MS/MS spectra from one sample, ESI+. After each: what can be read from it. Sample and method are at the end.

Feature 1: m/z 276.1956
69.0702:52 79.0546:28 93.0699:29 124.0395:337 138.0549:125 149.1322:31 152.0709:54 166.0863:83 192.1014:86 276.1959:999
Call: Ion C17H26NO2+, likely [M+H]+ of C17H25NO2; structure open. Estimated probability 0.96. It comes off at 6.0 min.
Structure candidates for C17H25NO2 [M+H]+, most likely first: 0.10 CCC1Oc2cc[nH]c(=O)c2C2C(C)CC(C)CC12C | 0.08 CC1CC(C)C2c3c(ccn(O)c3=O)CC(C)C2(C)C1 | 0.06 CCC1C2c3c(cc[nH]c3=O)OC1(C)CC(C)CC2C | 0.76 none of these
Fragment ions: 276.1959 = C17H26NO2+ precursor | 192.1014 = C11H14NO2+ (loss of C6H12) | 166.0863 = C9H12NO2+ | 152.0709 = C8H10NO2+ | 149.1322 = C11H17+ | 138.0549 = C7H8NO2+ | 124.0395 = C6H6NO2+ | 93.0699 = C7H9+ | 79.0546 = C6H7+ | 69.0702 = C5H9+

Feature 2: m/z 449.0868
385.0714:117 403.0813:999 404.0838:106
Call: Ion C24H17O9+, likely [M+H]+ of C24H16O9; structure open. Estimated probability 0.97. It comes off at 3.8 min.
Structure candidates for C24H16O9 [M+H]+, most likely first: 0.04 CC(C(=O)O)c1c(O)cc2c(c1C(=O)O)C1(OC(=O)c3ccccc31)c1ccc(O)cc1O2 | 0.04 11-O-Demethyl-6-deoxypradinone I, Cc1cc2c(c(O)c1C(=O)O)-c1c(cc3c(c1O)C(=O)c1cc(O)cc(O)c1C3=O)CC2O | 0.04 CC(C(=O)O)c1ccc2c(c1C(=O)O)C(=O)OC21c2ccc(O)cc2Oc2cc(O)ccc21 | 0.88 none of these
Fragment ions: 403.0813 = C23H15O7+ (loss of CH2O2) | 385.0714 = C23H13O6+ (loss of CH2O2 + H2O)

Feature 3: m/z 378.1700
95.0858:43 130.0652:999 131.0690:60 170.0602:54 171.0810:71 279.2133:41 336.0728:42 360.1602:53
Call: Level 4: C23H23NO4 | [M+H]+. It comes off at 4.7 min.
Fragment ions: 360.1602 = C23H22NO3+ (loss of H2O) | 171.0810 = C12H11O+ | 170.0602 = C11H8NO+ | 130.0652 = C9H8N+ | 95.0858 = C7H11+

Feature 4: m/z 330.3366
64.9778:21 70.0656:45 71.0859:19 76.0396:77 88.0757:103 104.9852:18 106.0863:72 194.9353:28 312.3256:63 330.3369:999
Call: Ion formula C20H44NO2+; adduct and structure open. Estimated probability 1.00. It comes off at 6.4 min.
Fragment ions: 330.3369 = C20H44NO2+ precursor | 312.3256 = C20H42NO+ (loss of H2O) | 71.0859 = C5H11+

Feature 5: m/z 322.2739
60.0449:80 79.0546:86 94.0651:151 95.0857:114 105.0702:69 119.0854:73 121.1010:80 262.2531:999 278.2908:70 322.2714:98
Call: Ion formula C20H36NO2+; adduct and structure open. Estimated probability 1.00. It comes off at 6.4 min.
Fragment ions: 322.2714 = C20H36NO2+ precursor | 262.2531 = C18H32N+ (loss of C2H4O2) | 121.1010 = C9H13+ | 119.0854 = C9H11+ | 105.0702 = C8H9+ | 95.0857 = C7H11+ | 94.0651 = C6H8N+ | 79.0546 = C6H7+ | 60.0449 = C2H6NO+

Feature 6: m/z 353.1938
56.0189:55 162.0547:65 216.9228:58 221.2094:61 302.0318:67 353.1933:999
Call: No confident match or formula. It comes off at 4.6 min.

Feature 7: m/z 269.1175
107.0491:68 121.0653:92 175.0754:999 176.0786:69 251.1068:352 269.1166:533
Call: Ion formula C17H17O3+; adduct and structure open. Estimated probability 1.00. It comes off at 4.1 min.
Fragment ions: 269.1166 = C17H17O3+ precursor | 251.1068 = C17H15O2+ (loss of H2O) | 175.0754 = C11H11O2+ (loss of C6H6O) | 121.0653 = C8H9O+ | 107.0491 = C7H7O+

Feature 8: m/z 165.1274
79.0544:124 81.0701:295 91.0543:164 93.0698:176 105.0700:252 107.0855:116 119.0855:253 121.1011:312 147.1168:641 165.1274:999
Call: Ion formula C11H17O+; adduct and structure open. Likely class: Organooxygen compounds. Estimated probability 1.00. It comes off at 4.0 min.
Fragment ions: 165.1274 = C11H17O+ precursor | 147.1168 = C11H15+ (loss of H2O) | 121.1011 = C9H13+ (loss of C2H4O) | 119.0855 = C9H11+ (loss of C2H6O) | 107.0855 = C8H11+ (loss of C3H6O) | 105.0700 = C8H9+ (loss of C3H8O) | 93.0698 = C7H9+ (loss of C4H8O) | 91.0543 = C7H7+ (loss of C4H10O) | 81.0701 = C6H9+ (loss of C5H8O) | 79.0544 = C6H7+ (loss of C5H10O)

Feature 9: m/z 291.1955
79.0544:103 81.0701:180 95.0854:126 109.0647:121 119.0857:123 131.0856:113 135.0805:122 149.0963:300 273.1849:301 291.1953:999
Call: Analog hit: FA 18:2;O3 | [M+H-2H2O]+ | delta -2.0157 | -H2. Ion formula C18H27O3+. The scaffold is a hypothesis. It comes off at 4.0 min.
Fragment ions: 291.1953 = C18H27O3+ precursor | 273.1849 = C18H25O2+ (loss of H2O) | 149.0963 = C10H13O+ | 135.0805 = C9H11O+ | 131.0856 = C10H11+ | 119.0857 = C9H11+ | 109.0647 = C7H9O+ | 95.0854 = C7H11+ | 81.0701 = C6H9+ | 79.0544 = C6H7+

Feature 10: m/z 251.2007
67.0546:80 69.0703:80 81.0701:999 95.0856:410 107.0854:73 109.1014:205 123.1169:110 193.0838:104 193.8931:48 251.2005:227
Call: Ion formula C16H27O2+; adduct and structure open. Estimated probability 1.00. It comes off at 4.3 min.
Fragment ions: 251.2005 = C16H27O2+ precursor | 123.1169 = C9H15+ | 109.1014 = C8H13+ | 107.0854 = C8H11+ | 95.0856 = C7H11+ | 81.0701 = C6H9+ | 69.0703 = C5H9+ | 67.0546 = C5H7+

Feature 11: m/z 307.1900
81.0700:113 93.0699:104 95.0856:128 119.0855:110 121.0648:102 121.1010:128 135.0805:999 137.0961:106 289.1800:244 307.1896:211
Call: Ion formula C18H27O4+; adduct and structure open. Estimated probability 0.99. It comes off at 4.2 min.
Fragment ions: 307.1896 = C18H27O4+ precursor | 289.1800 = C18H25O3+ (loss of H2O) | 137.0961 = C9H13O+ | 135.0805 = C9H11O+ | 121.1010 = C9H13+ | 121.0648 = C8H9O+ | 119.0855 = C9H11+ | 95.0856 = C7H11+ | 93.0699 = C7H9+ | 81.0700 = C6H9+

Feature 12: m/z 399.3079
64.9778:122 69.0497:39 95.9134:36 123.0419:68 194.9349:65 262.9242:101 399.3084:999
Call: No annotation. It comes off at 7.4 min.

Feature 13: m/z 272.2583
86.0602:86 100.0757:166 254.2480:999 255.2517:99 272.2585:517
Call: Ion C16H34NO2+, likely [M+H]+ of C16H33NO2; structure open. Estimated probability 0.81. It comes off at 5.2 min.
Structure candidates for C16H33NO2 [M+H]+, most likely first: 0.11 CCCCCCCCCCCCN1CCOC(O)C1 (in silico) | 0.89 none of these
Fragment ions: 272.2585 = C16H34NO2+ precursor | 254.2480 = C16H32NO+ (loss of H2O) | 100.0757 = C5H10NO+ | 86.0602 = C4H8NO+

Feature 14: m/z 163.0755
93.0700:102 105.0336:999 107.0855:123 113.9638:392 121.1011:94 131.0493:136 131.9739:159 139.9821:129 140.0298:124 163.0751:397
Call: Ion formula C10H11O2+; adduct and structure open. Estimated probability 0.94. It comes off at 4.2 min.
Structure candidates, most likely first: 0.04 3-hydroxypropyl benzoate, O=C(OCCCO)c1ccccc1 as [M+H-H2O]+ | 0.04 Benzoylacetone, CC(=O)CC(=O)c1ccccc1 as [M+H]+ | 0.04 Allyl benzoate, C=CCOC(=O)c1ccccc1 as [M+H]+ | 0.88 none of these
Fragment ions: 163.0751 = C10H11O2+ precursor | 131.0493 = C9H7O+ (loss of CH4O) | 107.0855 = C8H11+ (loss of C2O2) | 105.0336 = C7H5O+ (loss of C3H6O) | 93.0700 = C7H9+ (loss of C3H2O2)

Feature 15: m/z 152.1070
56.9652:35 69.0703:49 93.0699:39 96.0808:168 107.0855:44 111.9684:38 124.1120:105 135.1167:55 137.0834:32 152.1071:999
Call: Ion formula C9H14NO+; adduct and structure open. Estimated probability 0.97. It comes off at 4.2 min.
Fragment ions: 152.1071 = C9H14NO+ precursor | 137.0834 = C8H11NO+• | 124.1120 = C8H14N+ (loss of CO) | 107.0855 = C8H11+ (loss of CH3NO) | 96.0808 = C6H10N+ (loss of C3H4O) | 93.0699 = C7H9+ (loss of C2H5NO) | 69.0703 = C5H9+ (loss of C4H5NO)

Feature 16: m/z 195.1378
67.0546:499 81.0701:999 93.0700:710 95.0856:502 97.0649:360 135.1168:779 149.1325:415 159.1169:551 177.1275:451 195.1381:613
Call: Ion formula C12H19O2+; adduct and structure open. Estimated probability 1.00. It comes off at 4.5 min.
Fragment ions: 195.1381 = C12H19O2+ precursor | 177.1275 = C12H17O+ (loss of H2O) | 159.1169 = C12H15+ (loss of 2 H2O) | 149.1325 = C11H17+ (loss of CH2O2) | 135.1168 = C10H15+ (loss of C2H4O2) | 97.0649 = C6H9O+ (loss of C6H10O) | 95.0856 = C7H11+ | 93.0700 = C7H9+ | 81.0701 = C6H9+ | 67.0546 = C5H7+

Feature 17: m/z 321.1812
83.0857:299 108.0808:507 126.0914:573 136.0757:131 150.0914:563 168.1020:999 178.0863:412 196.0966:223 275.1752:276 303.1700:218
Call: Ion C17H25N2O4+, likely [M+H]+ of C17H24N2O4; structure open. Estimated probability 0.92. It comes off at 3.7 min.
Fragment ions: 303.1700 = C17H23N2O3+ (loss of H2O) | 275.1752 = C16H23N2O2+ (loss of CH2O2) | 196.0966 = C10H14NO3+ | 178.0863 = C10H12NO2+ | 168.1020 = C9H14NO2+ | 150.0914 = C9H12NO+ | 136.0757 = C8H10NO+ | 126.0914 = C7H12NO+ | 108.0808 = C7H10N+ | 83.0857 = C6H11+

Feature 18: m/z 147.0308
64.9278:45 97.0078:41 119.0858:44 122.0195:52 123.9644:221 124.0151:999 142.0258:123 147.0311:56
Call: No confident match or formula. It comes off at 7.0 min.

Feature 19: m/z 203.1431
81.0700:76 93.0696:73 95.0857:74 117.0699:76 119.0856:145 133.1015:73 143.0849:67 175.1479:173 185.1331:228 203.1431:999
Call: Ion formula C14H19O+; adduct and structure open. Estimated probability 1.00. It comes off at 3.9 min.
Fragment ions: 203.1431 = C14H19O+ precursor | 185.1331 = C14H17+ (loss of H2O) | 175.1479 = C13H19+ (loss of CO) | 143.0849 = C11H11+ (loss of C3H8O) | 133.1015 = C10H13+ (loss of C4H6O) | 119.0856 = C9H11+ (loss of C5H8O) | 117.0699 = C9H9+ (loss of C5H10O) | 95.0857 = C7H11+ | 93.0696 = C7H9+ | 81.0700 = C6H9+

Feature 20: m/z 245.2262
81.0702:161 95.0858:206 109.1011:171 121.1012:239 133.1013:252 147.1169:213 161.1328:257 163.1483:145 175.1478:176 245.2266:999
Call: Ion formula C18H29+; adduct and structure open. Estimated probability 1.00. It comes off at 7.0 min.
Fragment ions: 245.2266 = C18H29+ precursor | 175.1478 = C13H19+ (loss of C5H10) | 163.1483 = C12H19+ (loss of C6H10) | 161.1328 = C12H17+ (loss of C6H12) | 147.1169 = C11H15+ (loss of C7H14) | 133.1013 = C10H13+ | 121.1012 = C9H13+ | 109.1011 = C8H13+ | 95.0858 = C7H11+ | 81.0702 = C6H9+

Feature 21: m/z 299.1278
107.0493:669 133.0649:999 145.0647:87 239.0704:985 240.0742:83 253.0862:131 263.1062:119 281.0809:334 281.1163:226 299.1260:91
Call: Tentative: Enterolactone (C18H18O4, [M+H]+), O=C1OCC(Cc2cccc(O)c2)C1Cc1cccc(O)c1, or a close isomer. It comes off at 4.2 min.
Fragment ions: 299.1260 = C18H19O4+ precursor | 263.1062 = C18H15O2+ (loss of 2 H2O) | 145.0647 = C10H9O+ | 133.0649 = C9H9O+ | 107.0493 = C7H7O+

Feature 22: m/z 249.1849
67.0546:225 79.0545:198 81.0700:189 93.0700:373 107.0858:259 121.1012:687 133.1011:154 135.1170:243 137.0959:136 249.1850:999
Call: Ion formula C16H25O2+; adduct and structure open. Estimated probability 1.00. It comes off at 4.4 min.
Fragment ions: 249.1850 = C16H25O2+ precursor | 137.0959 = C9H13O+ | 135.1170 = C10H15+ | 133.1011 = C10H13+ | 121.1012 = C9H13+ | 107.0858 = C8H11+ | 93.0700 = C7H9+ | 81.0700 = C6H9+ | 79.0545 = C6H7+ | 67.0546 = C5H7+

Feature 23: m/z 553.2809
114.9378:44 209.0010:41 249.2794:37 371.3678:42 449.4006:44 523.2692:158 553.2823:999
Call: No annotation. It comes off at 6.7 min.

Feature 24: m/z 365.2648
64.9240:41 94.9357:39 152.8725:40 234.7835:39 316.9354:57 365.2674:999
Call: No annotation. It comes off at 5.0 min.

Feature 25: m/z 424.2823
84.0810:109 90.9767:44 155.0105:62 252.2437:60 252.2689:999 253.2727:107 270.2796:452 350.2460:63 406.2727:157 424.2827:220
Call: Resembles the [M+H]+ spectrum of LPE O-16:1 (m/z 438.2979); the precursor differs by -CH2. Ion C20H43NO6P+, neutral C20H42NO6P. Probably one CH2 fewer (demethylated form or lower homolog); the site is not known. The link is tentative. It comes off at 6.0 min.
Fragment ions: 424.2827 = C20H43NO6P+ precursor | 406.2727 = C20H41NO5P+ (loss of H2O) | 350.2460 = C17H37NO4P+ (loss of C3H6O2) | 270.2796 = C17H36NO+ | 252.2689 = C17H34N+ | 155.0105 = C3H8O5P+ | 84.0810 = C5H10N+

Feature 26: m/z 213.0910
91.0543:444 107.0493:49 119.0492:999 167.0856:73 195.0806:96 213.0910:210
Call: Ion formula C14H13O2+; adduct and structure open. Likely class: Stilbenes. Estimated probability 1.00. It comes off at 3.6 min.
Fragment ions: 213.0910 = C14H13O2+ precursor | 195.0806 = C14H11O+ (loss of H2O) | 167.0856 = C13H11+ (loss of CH2O2) | 119.0492 = C8H7O+ (loss of C6H6O) | 107.0493 = C7H7O+ | 91.0543 = C7H7+

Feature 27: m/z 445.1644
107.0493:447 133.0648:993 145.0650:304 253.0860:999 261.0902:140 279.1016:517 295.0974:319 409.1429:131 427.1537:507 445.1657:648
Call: Ion C27H25O6+, likely [M+H]+ of C27H24O6; structure open. Estimated probability 0.96. It comes off at 4.2 min.
Fragment ions: 445.1657 = C27H25O6+ precursor | 427.1537 = C27H23O5+ (loss of H2O) | 409.1429 = C27H21O4+ (loss of 2 H2O) | 295.0974 = C18H15O4+ | 279.1016 = C18H15O3+ | 261.0902 = C18H13O2+ | 253.0860 = C16H13O3+ | 145.0650 = C10H9O+ | 133.0648 = C9H9O+ | 107.0493 = C7H7O+

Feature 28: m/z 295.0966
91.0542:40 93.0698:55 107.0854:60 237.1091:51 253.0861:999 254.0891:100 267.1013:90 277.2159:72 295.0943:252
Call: Ion formula C18H15O4+; adduct and structure open. Estimated probability 0.96. It comes off at 4.4 min.
Fragment ions: 295.0943 = C18H15O4+ precursor | 267.1013 = C17H15O3+ (loss of CO) | 253.0861 = C16H13O3+ (loss of C2H2O) | 93.0698 = C7H9+ | 91.0542 = C7H7+

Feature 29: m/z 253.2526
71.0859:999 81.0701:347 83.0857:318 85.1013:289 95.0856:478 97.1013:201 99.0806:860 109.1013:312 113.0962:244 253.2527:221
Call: Ion formula C17H33O+; adduct and structure open. Estimated probability 1.00. It comes off at 7.0 min.
Fragment ions: 253.2527 = C17H33O+ precursor | 113.0962 = C7H13O+ | 109.1013 = C8H13+ | 99.0806 = C6H11O+ | 97.1013 = C7H13+ | 95.0856 = C7H11+ | 85.1013 = C6H13+ | 83.0857 = C6H11+ | 81.0701 = C6H9+ | 71.0859 = C5H11+

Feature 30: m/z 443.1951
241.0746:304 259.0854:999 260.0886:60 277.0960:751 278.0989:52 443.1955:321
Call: No confident match or formula. It comes off at 3.7 min.

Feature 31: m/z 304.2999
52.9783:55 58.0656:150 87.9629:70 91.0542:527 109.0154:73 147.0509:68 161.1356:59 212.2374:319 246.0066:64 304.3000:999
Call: Benzododecinium, CCCCCCCCCCCC[N+](C)(C)Cc1ccccc1 or a close isomer (C21H38N, [M]+). Estimated probability 0.93. It comes off at 6.3 min.
Structure candidates for C21H38N [M]+, most likely first: 0.93 Benzododecinium, CCCCCCCCCCCC[N+](C)(C)Cc1ccccc1 | 0.07 none of these
Fragment ions: 304.3000 = C21H38N+ precursor | 212.2374 = C14H30N+ (loss of C7H8) | 91.0542 = C7H7+ | 58.0656 = C3H8N+

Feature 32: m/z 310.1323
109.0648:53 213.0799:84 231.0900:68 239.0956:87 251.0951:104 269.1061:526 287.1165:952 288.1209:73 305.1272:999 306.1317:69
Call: No confident match or formula. It comes off at 4.5 min.

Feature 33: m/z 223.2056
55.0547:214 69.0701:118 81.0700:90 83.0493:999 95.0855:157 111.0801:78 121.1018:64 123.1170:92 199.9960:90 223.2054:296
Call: Ion formula C15H27O+; adduct and structure open. Estimated probability 1.00. It comes off at 5.2 min.
Fragment ions: 223.2054 = C15H27O+ precursor | 123.1170 = C9H15+ | 121.1018 = C9H13+ | 111.0801 = C7H11O+ | 95.0855 = C7H11+ | 83.0493 = C5H7O+ | 81.0700 = C6H9+ | 69.0701 = C5H9+ | 55.0547 = C4H7+

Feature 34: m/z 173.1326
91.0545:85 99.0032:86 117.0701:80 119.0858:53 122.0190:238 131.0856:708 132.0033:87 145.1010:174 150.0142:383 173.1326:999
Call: Ion formula C13H17+; adduct and structure open. Estimated probability 0.95. It comes off at 4.0 min.
Structure candidates for C13H18O [M+H-H2O]+, most likely first: 0.06 1,4,4-trimethyl-2,3-dihydronaphthalen-1-ol, CC1(C)CCC(C)(O)c2ccccc21 | 0.04 2-(5,6,7,8-tetrahydronaphthalen-2-yl)propan-2-ol, CC(C)(O)c1ccc2c(c1)CCCC2 | 0.03 2-(5,6,7,8-tetrahydronaphthalen-1-yl)propan-2-ol, CC(C)(O)c1cccc2c1CCCC2 | 0.87 none of these
Fragment ions: 173.1326 = C13H17+ precursor | 145.1010 = C11H13+ (loss of C2H4) | 131.0856 = C10H11+ (loss of C3H6) | 119.0858 = C9H11+ (loss of C4H6) | 117.0701 = C9H9+ (loss of C4H8) | 91.0545 = C7H7+ (loss of C6H10)

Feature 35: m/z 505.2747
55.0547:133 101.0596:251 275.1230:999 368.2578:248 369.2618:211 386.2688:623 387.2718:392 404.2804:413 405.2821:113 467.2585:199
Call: Not annotated. It comes off at 4.5 min.

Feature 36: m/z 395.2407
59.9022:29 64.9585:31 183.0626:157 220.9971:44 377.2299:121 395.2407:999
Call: Ion formula C20H36NaO6+; adduct and structure open. Estimated probability 0.96. It comes off at 3.7 min.
Fragment ions: 395.2407 = C20H36NaO6+ precursor | 377.2299 = C20H34NaO5+ (loss of H2O) | 183.0626 = C7H12NaO4+

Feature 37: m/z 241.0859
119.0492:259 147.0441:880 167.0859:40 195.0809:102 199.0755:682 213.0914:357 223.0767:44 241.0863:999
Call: Ion C15H13O3+, likely [M+H]+ of C15H12O3; structure open. Estimated probability 0.79. It comes off at 3.6 min.
Structure candidates for C15H12O3 [M+H]+, most likely first: 0.06 2,3-bis(4-hydroxyphenyl)prop-2-enal, O=CC(=Cc1ccc(O)cc1)c1ccc(O)cc1 | 0.03 3,3-bis(4-hydroxyphenyl)prop-2-enal, O=CC=C(c1ccc(O)cc1)c1ccc(O)cc1 | 0.03 3-(4-hydroxyphenyl)-1H-isochromen-7-ol, Oc1ccc(C2=Cc3ccc(O)cc3CO2)cc1 | 0.88 none of these
Fragment ions: 241.0863 = C15H13O3+ precursor | 213.0914 = C14H13O2+ (loss of CO) | 199.0755 = C13H11O2+ (loss of C2H2O) | 195.0809 = C14H11O+ (loss of CH2O2) | 167.0859 = C13H11+ (loss of C2H2O3) | 147.0441 = C9H7O2+ (loss of C6H6O) | 119.0492 = C8H7O+

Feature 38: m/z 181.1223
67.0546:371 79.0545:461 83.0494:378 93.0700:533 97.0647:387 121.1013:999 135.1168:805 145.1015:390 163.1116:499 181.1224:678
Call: Ion formula C11H17O2+; adduct and structure open. Estimated probability 1.00. It comes off at 4.1 min.
Fragment ions: 181.1224 = C11H17O2+ precursor | 163.1116 = C11H15O+ (loss of H2O) | 145.1015 = C11H13+ (loss of 2 H2O) | 135.1168 = C10H15+ (loss of CH2O2) | 121.1013 = C9H13+ (loss of C2H4O2) | 97.0647 = C6H9O+ (loss of C5H8O) | 93.0700 = C7H9+ (loss of C4H8O2) | 83.0494 = C5H7O+ (loss of C6H10O) | 79.0545 = C6H7+ | 67.0546 = C5H7+

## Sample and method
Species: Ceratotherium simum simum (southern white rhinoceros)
Instrument: Q Exactive
Sample: method: C18 reverse phase, positive ESI, Q Exactive; sex: female; health: healthy; latitude and longitude as deposited: 32.88 N, 117.23 W; setting: zoo; material: feces; extract: methanol-water (1:1)
Title: SD Zoo - Rhino fecal samples 2019
MassIVE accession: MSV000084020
